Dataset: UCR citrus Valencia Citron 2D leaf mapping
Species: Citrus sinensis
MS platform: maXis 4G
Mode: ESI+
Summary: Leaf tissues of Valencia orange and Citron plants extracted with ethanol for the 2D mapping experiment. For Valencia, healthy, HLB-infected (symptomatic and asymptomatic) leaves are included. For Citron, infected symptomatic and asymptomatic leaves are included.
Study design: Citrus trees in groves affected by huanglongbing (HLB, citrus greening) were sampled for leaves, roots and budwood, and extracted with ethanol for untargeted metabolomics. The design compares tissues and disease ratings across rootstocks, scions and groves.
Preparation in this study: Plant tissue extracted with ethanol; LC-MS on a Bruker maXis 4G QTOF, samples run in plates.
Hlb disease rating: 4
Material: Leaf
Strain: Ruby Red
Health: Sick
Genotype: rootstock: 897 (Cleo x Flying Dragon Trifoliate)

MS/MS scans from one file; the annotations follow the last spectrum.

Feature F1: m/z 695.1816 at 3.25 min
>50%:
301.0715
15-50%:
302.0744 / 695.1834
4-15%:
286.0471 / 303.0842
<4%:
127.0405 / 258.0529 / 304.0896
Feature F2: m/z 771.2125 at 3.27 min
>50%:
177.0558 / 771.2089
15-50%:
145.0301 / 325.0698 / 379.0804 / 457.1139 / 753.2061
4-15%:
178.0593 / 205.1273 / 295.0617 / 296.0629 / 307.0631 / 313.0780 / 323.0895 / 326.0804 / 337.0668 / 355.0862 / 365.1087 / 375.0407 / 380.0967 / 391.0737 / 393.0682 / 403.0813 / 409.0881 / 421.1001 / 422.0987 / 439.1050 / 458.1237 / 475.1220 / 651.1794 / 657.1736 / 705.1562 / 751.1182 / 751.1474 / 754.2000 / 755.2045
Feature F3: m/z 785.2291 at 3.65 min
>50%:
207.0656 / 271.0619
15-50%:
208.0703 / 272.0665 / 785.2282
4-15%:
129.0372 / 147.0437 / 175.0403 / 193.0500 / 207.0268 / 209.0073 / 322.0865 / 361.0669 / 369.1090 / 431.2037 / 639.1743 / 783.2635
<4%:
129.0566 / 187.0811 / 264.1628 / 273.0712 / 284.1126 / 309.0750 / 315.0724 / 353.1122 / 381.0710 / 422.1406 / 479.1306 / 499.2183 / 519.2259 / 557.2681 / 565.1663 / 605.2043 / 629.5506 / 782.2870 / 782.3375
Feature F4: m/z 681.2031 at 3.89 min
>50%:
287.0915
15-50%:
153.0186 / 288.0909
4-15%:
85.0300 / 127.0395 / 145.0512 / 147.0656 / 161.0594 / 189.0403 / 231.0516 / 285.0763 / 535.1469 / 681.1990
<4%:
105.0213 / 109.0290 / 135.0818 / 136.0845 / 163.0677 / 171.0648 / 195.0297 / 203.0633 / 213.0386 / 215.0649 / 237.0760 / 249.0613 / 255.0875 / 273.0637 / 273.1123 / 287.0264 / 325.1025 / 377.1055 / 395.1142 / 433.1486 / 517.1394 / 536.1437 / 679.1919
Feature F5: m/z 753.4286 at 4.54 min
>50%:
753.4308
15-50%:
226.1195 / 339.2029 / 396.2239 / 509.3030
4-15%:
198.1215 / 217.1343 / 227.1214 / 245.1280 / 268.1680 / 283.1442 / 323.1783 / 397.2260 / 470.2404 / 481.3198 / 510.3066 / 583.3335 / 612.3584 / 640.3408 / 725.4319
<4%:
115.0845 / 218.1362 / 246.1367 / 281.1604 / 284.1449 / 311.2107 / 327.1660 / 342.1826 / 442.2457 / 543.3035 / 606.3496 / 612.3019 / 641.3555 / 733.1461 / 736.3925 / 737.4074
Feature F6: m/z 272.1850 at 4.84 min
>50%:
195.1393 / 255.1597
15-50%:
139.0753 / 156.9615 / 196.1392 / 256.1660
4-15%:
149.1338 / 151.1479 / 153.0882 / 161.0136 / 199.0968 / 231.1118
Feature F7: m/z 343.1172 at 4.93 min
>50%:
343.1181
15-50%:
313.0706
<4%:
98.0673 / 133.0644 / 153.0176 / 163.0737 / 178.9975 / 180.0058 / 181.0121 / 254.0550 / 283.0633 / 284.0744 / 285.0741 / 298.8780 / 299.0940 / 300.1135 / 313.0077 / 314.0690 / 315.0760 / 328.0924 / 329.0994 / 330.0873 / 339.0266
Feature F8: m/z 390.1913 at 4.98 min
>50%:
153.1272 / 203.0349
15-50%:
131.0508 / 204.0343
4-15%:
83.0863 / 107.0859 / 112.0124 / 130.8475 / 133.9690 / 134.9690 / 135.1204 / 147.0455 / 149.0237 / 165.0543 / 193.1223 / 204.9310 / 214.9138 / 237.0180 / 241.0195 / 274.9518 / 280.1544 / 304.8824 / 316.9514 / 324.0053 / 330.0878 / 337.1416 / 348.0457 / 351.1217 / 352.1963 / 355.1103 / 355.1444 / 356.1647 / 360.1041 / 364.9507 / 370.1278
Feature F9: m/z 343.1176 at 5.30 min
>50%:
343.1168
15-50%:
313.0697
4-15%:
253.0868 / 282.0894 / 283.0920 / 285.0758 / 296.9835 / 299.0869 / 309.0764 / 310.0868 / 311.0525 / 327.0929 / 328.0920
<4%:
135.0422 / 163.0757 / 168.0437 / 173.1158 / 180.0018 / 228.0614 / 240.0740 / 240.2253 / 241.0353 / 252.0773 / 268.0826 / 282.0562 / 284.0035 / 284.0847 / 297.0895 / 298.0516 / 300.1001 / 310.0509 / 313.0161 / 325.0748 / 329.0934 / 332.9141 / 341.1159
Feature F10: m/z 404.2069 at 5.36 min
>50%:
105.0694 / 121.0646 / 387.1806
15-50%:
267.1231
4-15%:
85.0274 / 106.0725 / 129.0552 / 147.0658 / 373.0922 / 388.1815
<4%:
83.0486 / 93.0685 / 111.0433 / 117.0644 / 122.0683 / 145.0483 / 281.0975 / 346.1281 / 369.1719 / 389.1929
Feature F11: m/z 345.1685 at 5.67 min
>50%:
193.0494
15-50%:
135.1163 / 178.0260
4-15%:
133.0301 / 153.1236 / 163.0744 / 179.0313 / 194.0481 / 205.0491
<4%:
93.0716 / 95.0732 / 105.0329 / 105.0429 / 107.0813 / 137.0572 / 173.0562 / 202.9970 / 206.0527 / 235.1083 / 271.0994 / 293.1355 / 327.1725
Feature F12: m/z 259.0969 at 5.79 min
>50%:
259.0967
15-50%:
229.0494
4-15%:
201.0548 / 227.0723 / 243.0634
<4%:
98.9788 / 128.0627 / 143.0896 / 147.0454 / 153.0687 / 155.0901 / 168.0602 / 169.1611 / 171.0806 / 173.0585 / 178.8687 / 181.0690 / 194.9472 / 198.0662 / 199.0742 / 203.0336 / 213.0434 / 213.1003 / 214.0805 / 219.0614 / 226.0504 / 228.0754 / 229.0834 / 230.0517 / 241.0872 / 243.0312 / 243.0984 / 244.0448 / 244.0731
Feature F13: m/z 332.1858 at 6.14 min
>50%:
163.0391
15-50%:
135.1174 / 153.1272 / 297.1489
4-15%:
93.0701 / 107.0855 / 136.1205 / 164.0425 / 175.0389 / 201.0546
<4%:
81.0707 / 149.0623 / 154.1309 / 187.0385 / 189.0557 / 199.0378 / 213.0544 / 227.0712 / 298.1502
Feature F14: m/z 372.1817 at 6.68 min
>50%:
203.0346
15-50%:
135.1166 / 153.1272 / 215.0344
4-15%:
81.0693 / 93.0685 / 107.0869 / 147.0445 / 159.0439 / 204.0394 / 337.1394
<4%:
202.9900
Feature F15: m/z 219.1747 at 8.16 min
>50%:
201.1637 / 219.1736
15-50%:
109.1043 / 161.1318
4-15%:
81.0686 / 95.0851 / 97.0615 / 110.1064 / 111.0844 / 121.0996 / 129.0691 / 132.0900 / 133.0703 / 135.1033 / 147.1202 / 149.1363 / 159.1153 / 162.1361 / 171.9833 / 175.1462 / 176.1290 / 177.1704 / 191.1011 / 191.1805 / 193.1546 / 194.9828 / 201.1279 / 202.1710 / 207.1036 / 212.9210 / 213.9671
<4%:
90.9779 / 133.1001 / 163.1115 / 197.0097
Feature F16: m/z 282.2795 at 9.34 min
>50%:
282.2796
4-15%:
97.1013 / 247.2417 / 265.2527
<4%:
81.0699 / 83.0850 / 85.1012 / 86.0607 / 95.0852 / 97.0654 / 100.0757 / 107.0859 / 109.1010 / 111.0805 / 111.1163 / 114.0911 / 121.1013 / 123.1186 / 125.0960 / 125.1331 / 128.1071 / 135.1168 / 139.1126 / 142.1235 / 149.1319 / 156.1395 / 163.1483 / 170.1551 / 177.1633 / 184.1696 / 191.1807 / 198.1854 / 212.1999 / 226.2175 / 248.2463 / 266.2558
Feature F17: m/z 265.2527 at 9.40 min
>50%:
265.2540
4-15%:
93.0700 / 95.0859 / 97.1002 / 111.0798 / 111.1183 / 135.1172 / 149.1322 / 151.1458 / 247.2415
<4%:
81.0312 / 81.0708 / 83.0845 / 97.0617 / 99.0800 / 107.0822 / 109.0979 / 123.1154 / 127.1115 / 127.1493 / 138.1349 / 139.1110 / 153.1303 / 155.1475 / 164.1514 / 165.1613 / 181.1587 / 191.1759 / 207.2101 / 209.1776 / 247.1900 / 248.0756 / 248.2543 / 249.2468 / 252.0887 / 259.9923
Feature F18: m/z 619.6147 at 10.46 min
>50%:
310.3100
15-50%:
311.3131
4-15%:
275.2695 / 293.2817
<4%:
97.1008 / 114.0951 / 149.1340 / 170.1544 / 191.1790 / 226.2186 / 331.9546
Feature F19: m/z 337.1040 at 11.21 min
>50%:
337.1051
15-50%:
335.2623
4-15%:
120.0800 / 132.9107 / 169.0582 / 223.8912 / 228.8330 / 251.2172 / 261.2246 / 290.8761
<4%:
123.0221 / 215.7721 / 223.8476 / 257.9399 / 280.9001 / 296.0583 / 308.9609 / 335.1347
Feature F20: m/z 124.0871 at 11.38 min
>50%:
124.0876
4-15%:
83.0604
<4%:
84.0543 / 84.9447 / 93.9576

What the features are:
F1 (695.1816): The ion is C31H35O18+. Class: Flavonoids.
Assigned peaks: 301.0715 C16H13O6+; 303.0842 C16H15O6+; 695.1834 precursor
F2 (771.2125): The ion is C37H39O18+.
Assigned peaks: 177.0558 C10H9O3+; 295.0617 C17H11O5+; 307.0631 C11H15O10+; 313.0780 C10H17O11+; 323.0895 C19H15O5+; 325.0698 C18H13O6+; 355.0862 C12H19O12+; 365.1087 C14H21O11+; 379.0804 C21H15O7+; 403.0813 C23H15O7+; 457.1139 C23H21O10+; 475.1220 C23H23O11+; 753.2061 C37H37O17+ loss of H2O; 771.2089 precursor
F3 (785.2291): C38H41O18+; most likely C38H40O18 as [M+H]+. No structure assigned. Class: Flavonoids.
Assigned peaks: 147.0437 C9H7O2+; 175.0403 C10H7O3+; 193.0500 C10H9O4+; 207.0268 C10H7O5+; 207.0656 C11H11O4+; 209.0073 C9H5O6+; 271.0619 C15H11O5+; 369.1090 C24H17O4+; 639.1743 C32H31O14+; 785.2282 precursor
Candidates for C38H40O18 [M+H]+, with the chance of each: 12% COc1cc(C=CC(=O)OC2C(Oc3cc(O)c4c(=O)cc(-c5ccc(O)cc5)oc4c3)OC(COC3OC(C)C(O)C(O)C3O)C(O)C2O)cc(OC)c1O (in silico); 10% COc1cc(C=CC(=O)OCC2OC(Oc3cc(O)c4c(=O)cc(-c5ccc(O)cc5)oc4c3)C(OC3OC(C)C(O)C(O)C3O)C(O)C2O)cc(OC)c1O (in silico); 78% other
F4 (681.2031): C31H37O17+; most likely C31H36O17 as [M+H]+. No structure assigned. Class: Flavonoids.
Assigned peaks: 127.0395 C6H7O3+; 147.0656 C6H11O4+; 153.0186 C7H5O4+; 161.0594 C10H9O2+; 189.0403 C7H9O6+; 231.0516 C9H11O7+; 285.0763 C16H13O5+; 287.0915 C16H15O5+; 535.1469 C25H27O13+
Candidates for C31H36O17 [M+H]+, with the chance of each: 14% COc1ccc(C2CC(=O)c3c(O)cc(OC4OC(COC(=O)CC(=O)O)C(O)C(O)C4OC4OC(C)C(O)C(O)C4O)cc3O2)cc1 (in silico); 86% other
F5 (753.4286): C38H57N8O8+; most likely C38H56N8O8 as [M+H]+. No structure assigned. Class: Carboxylic acids and derivatives.
Assigned peaks: 217.1343 C13H17N2O+; 226.1195 C10H16N3O3+; 245.1280 C14H17N2O2+; 283.1442 C17H19N2O2+; 311.2107 C20H27N2O+; 396.2239 C18H30N5O5+; 640.3408 C32H46N7O7+; 725.4319 C37H57N8O7+ loss of CO; 753.4308 precursor
F6 (272.1850): The ion is C14H26NO4+.
Assigned peaks: 139.0753 C8H11O2+; 149.1338 C11H17+; 151.1479 C11H19+; 195.1393 C12H19O2+ loss of C2H7NO2; 199.0968 C10H15O4+ loss of C4H11N; 255.1597 C14H23O4+ loss of NH3
F7 (343.1172): Tentative: 6-Demethoxytangeretin (C19H18O6, [M+H]+), COc1ccc(-c2cc(=O)c3c(OC)cc(OC)c(OC)c3o2)cc1, or a close isomer. Compound class: Phenylpropanoids and polyketides / Flavonoids.
Assigned peaks: 133.0644 C9H9O+; 153.0176 C7H5O4+; 181.0121 C8H5O5+; 285.0741 C16H13O5+ loss of C3H6O; 313.0706 C17H13O6+ loss of C2H6; 343.1181 precursor
F8 (390.1913): C21H28NO6+; most likely C21H24O6 as [M+NH4]+. No structure assigned. Class: Coumarins and derivatives.
Assigned peaks: 83.0863 C6H11+; 107.0859 C8H11+; 149.0237 C8H5O3+; 153.1272 C10H17O+; 165.0543 C9H9O3+; 193.1223 C12H17O2+; 203.0349 C11H7O4+; 280.1544 C15H22NO4+; 337.1416 C21H21O4+ loss of 2 H2O + NH3
Candidates for C21H24O6 [M+NH4]+, with the chance of each: 47% 6',7'-Dihydroxybergamottin, CC(=CCOc1c2ccoc2cc2oc(=O)ccc12)CCC(O)C(C)(C)O; 8% CC(=CCOc1cc(=O)oc2cc3occc3cc12)CCC(O)C(C)(C)O; 6% CC(=CCOc1c2occc2cc2ccc(=O)oc12)CC(O)CC(C)(C)O; 5% CC(=CCOc1c2occc2cc2ccc(=O)oc12)CCC(O)C(C)(C)O; 34% other
F9 (343.1176): C19H19O6+; most likely C19H18O6 as [M+H]+. No structure assigned. Class: Flavonoids.
Assigned peaks: 163.0757 C10H11O2+; 253.0868 C16H13O3+ loss of C3H6O3; 285.0758 C16H13O5+ loss of C3H6O; 309.0764 C18H13O5+ loss of CH6O; 313.0697 C17H13O6+ loss of C2H6; 343.1168 precursor
F10 (404.2069): C22H30NO6+; most likely C22H26O6 as [M+NH4]+. No structure assigned.
Assigned peaks: 85.0274 C4H5O2+; 105.0694 C8H9+; 121.0646 C8H9O+; 129.0552 C6H9O3+; 147.0658 C6H11O4+; 267.1231 C14H19O5+; 387.1806 C22H27O6+ loss of NH3
Candidates for C22H26O6 [M+NH4]+, with the chance of each: 47% Cc1ccc(C2OC3COC(c4ccc(C)cc4)OC3C(C(O)CO)O2)cc1; 6% Cc1cccc(C2OC3COC(c4cccc(C)c4)OC3C(C(O)CO)O2)c1; 5% Cc1ccccc1C1OC2COC(c3ccccc3C)OC2C(C(O)CO)O1; 4% Cc1ccc(C2OCC(C3OC(c4ccc(C)cc4)OC3C(O)CO)O2)cc1; 38% other
F11 (345.1685): The ion is C20H25O5+.
Assigned peaks: 135.1163 C10H15+; 163.0744 C10H11O2+; 193.0494 C10H9O4+; 205.0491 C11H9O4+
F12 (259.0969): Tentative: Xanthoxyletin (C15H14O4, [M+H]+), COc1c2c(cc3oc(=O)ccc13)OC(C)(C)C=C2, or a close isomer. Ambiguous: Luvangetin (COc1c2c(cc3ccc(=O)oc13)C=CC(C)(C)O2) fits too. Belongs to Coumarins and derivatives.
Assigned peaks: 153.0687 C12H9+; 171.0806 C12H11O+ loss of C3H4O3; 173.0585 C11H9O2+ loss of C4H6O2; 199.0742 C13H11O2+ loss of C2H4O2; 201.0548 C12H9O3+ loss of C3H6O; 203.0336 C11H7O4+ loss of C4H8; 229.0494 C13H9O4+ loss of C2H6; 243.0634 C14H11O4+ loss of CH4; 259.0967 precursor
F13 (332.1858): C19H26NO4+; most likely C19H22O4 as [M+NH4]+. No structure assigned.
Assigned peaks: 93.0701 C7H9+; 107.0855 C8H11+; 135.1174 C10H15+; 153.1272 C10H17O+; 163.0391 C9H7O3+; 175.0389 C10H7O3+; 201.0546 C12H9O3+; 297.1489 C19H21O3+ loss of H2O + NH3
Candidates for C19H22O4 [M+NH4]+, with the chance of each: 10% CC(=CCOc1ccc2ccc(=O)oc2c1)CCC1OC1(C)C; 3% C=C(C)C(O)CCC(C)=CCOc1ccc2ccc(=O)oc2c1; 87% other
F14 (372.1817): C21H26NO5+; most likely C21H22O5 as [M+NH4]+. No structure assigned. Class: Coumarins and derivatives.
Assigned peaks: 81.0693 C6H9+; 93.0685 C7H9+; 107.0869 C8H11+; 135.1166 C10H15+; 147.0445 C9H7O2+; 153.1272 C10H17O+; 159.0439 C10H7O2+; 203.0346 C11H7O4+; 215.0344 C12H7O4+
Candidates for C21H22O5 [M+NH4]+, with the chance of each: 17% Epoxybergamottin, CC(=CCOc1c2ccoc2cc2oc(=O)ccc12)CCC1OC1(C)C; 83% other
F15 (219.1747): The ion is C15H23O+.
Assigned peaks: 81.0686 C6H9+; 95.0851 C7H11+; 121.0996 C9H13+ loss of C6H10O; 133.1001 C10H13+ loss of C5H10O; 159.1153 C12H15+ loss of C3H8O; 161.1318 C12H17+ loss of C3H6O; 163.1115 C11H15O+ loss of C4H8; 191.1805 C14H23+ loss of CO; 201.1637 C15H21+ loss of H2O; 219.1736 precursor
Candidates for C15H26O3 [M+H-2H2O]+, with the chance of each: 14% 5-hydroxyculmorin, CC1(C)C(O)CCC2(C)C3C(O)CC2(C)C(O)C31; 86% other
F16 (282.2795): The ion is C18H36NO+. Class: Fatty Acyls.
Assigned peaks: 81.0699 C6H9+; 83.0850 C6H11+; 85.1012 C6H13+; 86.0607 C4H8NO+; 95.0852 C7H11+; 97.0654 C6H9O+; 97.1013 C7H13+; 100.0757 C5H10NO+; 107.0859 C8H11+; 109.1010 C8H13+; 111.0805 C7H11O+; 111.1163 C8H15+; 114.0911 C6H12NO+; 121.1013 C9H13+; 125.0960 C8H13O+; 125.1331 C9H17+; 128.1071 C7H14NO+; 135.1168 C10H15+; 139.1126 C9H15O+; 142.1235 C8H16NO+; 149.1319 C11H17+; 156.1395 C9H18NO+; 170.1551 C10H20NO+; 184.1696 C11H22NO+ loss of C7H14; 198.1854 C12H24NO+ loss of C6H12; 212.1999 C13H26NO+ loss of C5H10; 226.2175 C14H28NO+ loss of C4H8; 247.2417 C18H31+ loss of H2O + NH3; 265.2527 C18H33O+ loss of NH3; 282.2796 precursor
F17 (265.2527): The ion is C18H33O+.
Assigned peaks: 81.0708 C6H9+; 83.0845 C6H11+; 93.0700 C7H9+; 95.0859 C7H11+; 97.1002 C7H13+; 99.0800 C6H11O+; 111.0798 C7H11O+; 123.1154 C9H15+; 127.1115 C8H15O+; 127.1493 C9H19+; 135.1172 C10H15+; 139.1110 C9H15O+; 149.1322 C11H17+; 181.1587 C12H21O+ loss of C6H12; 207.2101 C15H27+ loss of C3H6O; 247.2415 C18H31+ loss of H2O; 265.2540 precursor
F18 (619.6147): The ion is C40H79N2O2+.
Assigned peaks: 275.2695 C15H35N2O2+; 293.2817 C20H37O+; 310.3100 C20H40NO+
F19 (337.1040): Unassigned.
F20 (124.0871): The ion is C6H10N3+.
Assigned peaks: 83.0604 C4H7N2+ loss of C2H3N; 84.0543 C3H6N3+ loss of C3H4; 124.0876 precursor
